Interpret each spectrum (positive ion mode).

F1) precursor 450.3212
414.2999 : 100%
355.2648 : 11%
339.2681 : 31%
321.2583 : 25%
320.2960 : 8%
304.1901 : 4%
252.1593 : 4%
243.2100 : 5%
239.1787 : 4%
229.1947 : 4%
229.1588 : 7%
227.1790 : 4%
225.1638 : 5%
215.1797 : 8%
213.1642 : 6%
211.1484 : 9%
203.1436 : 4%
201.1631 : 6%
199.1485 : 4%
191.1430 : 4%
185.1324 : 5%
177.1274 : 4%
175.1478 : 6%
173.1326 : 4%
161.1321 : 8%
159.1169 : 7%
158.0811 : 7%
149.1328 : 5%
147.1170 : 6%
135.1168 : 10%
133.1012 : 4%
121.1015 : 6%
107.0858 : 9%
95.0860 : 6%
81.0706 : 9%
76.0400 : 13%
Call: [M+H]+ of Glycoursodeoxycholic acid (C26H43NO5); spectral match. CC(CCC(=O)NCC(=O)O)C1CCC2C3C(O)CC4CC(O)CCC4(C)C3CCC12C The spectrum does not separate it from glycodeoxycholic acid (CC(CCC(=O)NCC(=O)O)C1CCC2C3CCC4CC(O)CCC4(C)C3CC(O)C12C). RT 5.3 min.
Fragment ions: m/z 76.0400 C2H6NO2+; m/z 81.0706 C6H9+; m/z 95.0860 C7H11+; m/z 107.0858 C8H11+; m/z 121.1015 C9H13+; m/z 133.1012 C10H13+; m/z 135.1168 C10H15+; m/z 147.1170 C11H15+; m/z 149.1328 C11H17+; m/z 158.0811 C7H12NO3+; m/z 159.1169 C12H15+; m/z 161.1321 C12H17+; m/z 175.1478 C13H19+; m/z 177.1274 C12H17O+; m/z 185.1324 C14H17+; m/z 191.1430 C13H19O+; m/z 199.1485 C15H19+; m/z 201.1631 C15H21+; m/z 203.1436 C14H19O+; m/z 211.1484 C16H19+; m/z 213.1642 C16H21+; m/z 215.1797 C16H23+; m/z 225.1638 C17H21+; m/z 227.1790 C17H23+; m/z 229.1588 C16H21O+; m/z 239.1787 C18H23+; m/z 243.2100 C18H27+; m/z 304.1901 C18H26NO3+; m/z 321.2583 C24H33+; m/z 339.2681 C24H35O+; m/z 414.2999 C26H40NO3+

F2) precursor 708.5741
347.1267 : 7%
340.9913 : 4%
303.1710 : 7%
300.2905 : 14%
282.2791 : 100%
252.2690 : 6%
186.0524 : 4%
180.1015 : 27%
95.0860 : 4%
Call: No confident match or formula. RT 5.3 min.

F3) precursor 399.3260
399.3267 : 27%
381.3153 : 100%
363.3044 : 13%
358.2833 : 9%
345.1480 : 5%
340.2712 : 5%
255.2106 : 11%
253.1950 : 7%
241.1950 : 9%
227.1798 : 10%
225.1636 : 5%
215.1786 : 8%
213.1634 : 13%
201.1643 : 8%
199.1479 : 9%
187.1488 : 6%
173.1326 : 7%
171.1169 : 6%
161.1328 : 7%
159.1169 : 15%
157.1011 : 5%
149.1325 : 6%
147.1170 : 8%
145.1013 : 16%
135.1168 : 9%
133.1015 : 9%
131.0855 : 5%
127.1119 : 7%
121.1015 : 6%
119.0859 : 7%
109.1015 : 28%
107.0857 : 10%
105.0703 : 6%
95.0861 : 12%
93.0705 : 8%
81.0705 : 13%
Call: Ion formula C27H43O2+; adduct and structure open. Likely class: Steroids and steroid derivatives. Possibly formed in the source. Estimated probability 1.00. RT 5.3 min.
Fragment ions: m/z 81.0705 C6H9+; m/z 93.0705 C7H9+; m/z 95.0861 C7H11+; m/z 105.0703 C8H9+; m/z 107.0857 C8H11+; m/z 109.1015 C8H13+; m/z 119.0859 C9H11+; m/z 121.1015 C9H13+; m/z 127.1119 C8H15O+; m/z 131.0855 C10H11+; m/z 133.1015 C10H13+; m/z 135.1168 C10H15+; m/z 145.1013 C11H13+; m/z 147.1170 C11H15+; m/z 149.1325 C11H17+; m/z 157.1011 C12H13+; m/z 159.1169 C12H15+; m/z 161.1328 C12H17+; m/z 171.1169 C13H15+; m/z 173.1326 C13H17+; m/z 187.1488 C14H19+; m/z 199.1479 C15H19+; m/z 201.1643 C15H21+; m/z 213.1634 C16H21+; m/z 225.1636 C17H21+; m/z 227.1798 C17H23+; m/z 241.1950 C18H25+; m/z 253.1950 C19H25+; m/z 255.2106 C19H27+; m/z 363.3044 C27H39+; m/z 381.3153 C27H41O+; m/z 399.3267 C27H43O2+ (precursor)

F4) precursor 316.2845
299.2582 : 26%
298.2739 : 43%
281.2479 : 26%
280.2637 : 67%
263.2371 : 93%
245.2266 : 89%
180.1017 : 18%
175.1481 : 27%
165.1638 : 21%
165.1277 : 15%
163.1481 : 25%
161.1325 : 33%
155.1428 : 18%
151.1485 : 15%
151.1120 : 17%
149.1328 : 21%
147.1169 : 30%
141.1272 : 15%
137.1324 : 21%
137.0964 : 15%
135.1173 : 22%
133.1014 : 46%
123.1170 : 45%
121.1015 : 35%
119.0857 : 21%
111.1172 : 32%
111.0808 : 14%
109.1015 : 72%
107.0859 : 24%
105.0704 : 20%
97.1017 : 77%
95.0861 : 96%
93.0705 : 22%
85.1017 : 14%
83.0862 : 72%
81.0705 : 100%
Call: Ion formula C18H38NO3+; adduct and structure open. Estimated probability 1.00. RT 5.4 min.
Fragment ions: m/z 81.0705 C6H9+; m/z 83.0862 C6H11+; m/z 85.1017 C6H13+; m/z 93.0705 C7H9+; m/z 95.0861 C7H11+; m/z 97.1017 C7H13+; m/z 105.0704 C8H9+; m/z 107.0859 C8H11+; m/z 109.1015 C8H13+; m/z 111.0808 C7H11O+; m/z 111.1172 C8H15+; m/z 119.0857 C9H11+; m/z 121.1015 C9H13+; m/z 123.1170 C9H15+; m/z 133.1014 C10H13+; m/z 135.1173 C10H15+; m/z 137.0964 C9H13O+; m/z 137.1324 C10H17+; m/z 141.1272 C9H17O+; m/z 147.1169 C11H15+; m/z 149.1328 C11H17+; m/z 151.1120 C10H15O+; m/z 151.1485 C11H19+; m/z 155.1428 C10H19O+; m/z 161.1325 C12H17+; m/z 163.1481 C12H19+; m/z 165.1277 C11H17O+; m/z 165.1638 C12H21+; m/z 245.2266 C18H29+; m/z 263.2371 C18H31O+; m/z 280.2637 C18H34NO+; m/z 281.2479 C18H33O2+; m/z 298.2739 C18H36NO2+; m/z 299.2582 C18H35O3+

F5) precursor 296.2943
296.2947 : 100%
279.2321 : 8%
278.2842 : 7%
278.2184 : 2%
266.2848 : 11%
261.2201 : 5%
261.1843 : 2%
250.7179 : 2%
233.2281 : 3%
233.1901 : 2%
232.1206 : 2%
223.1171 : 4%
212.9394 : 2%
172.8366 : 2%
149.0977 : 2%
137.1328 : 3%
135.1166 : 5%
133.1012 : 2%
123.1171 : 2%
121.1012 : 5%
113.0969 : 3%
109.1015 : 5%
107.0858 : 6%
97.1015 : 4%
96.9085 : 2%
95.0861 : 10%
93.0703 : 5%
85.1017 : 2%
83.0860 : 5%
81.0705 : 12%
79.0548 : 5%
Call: Ion formula C19H38NO+; adduct and structure open. Estimated probability 0.98. RT 5.4 min.
Fragment ions: m/z 79.0548 C6H7+; m/z 81.0705 C6H9+; m/z 83.0860 C6H11+; m/z 85.1017 C6H13+; m/z 93.0703 C7H9+; m/z 95.0861 C7H11+; m/z 97.1015 C7H13+; m/z 107.0858 C8H11+; m/z 109.1015 C8H13+; m/z 113.0969 C7H13O+; m/z 121.1012 C9H13+; m/z 123.1171 C9H15+; m/z 133.1012 C10H13+; m/z 135.1166 C10H15+; m/z 137.1328 C10H17+; m/z 266.2848 C18H36N+; m/z 278.2842 C19H36N+; m/z 296.2947 C19H38NO+ (precursor)

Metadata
Species: Mus musculus
Mass spectrometer: Q Exactive
Method: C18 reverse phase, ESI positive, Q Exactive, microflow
Health: healthy
Time: day 96
Diet phase: returned to normal diet
Material: feces
Extract: methanol-water (4:1)
Treatment: iron-supplemented diet (0.6% Fe)
Title: 09182020 Mouse diet study microflow
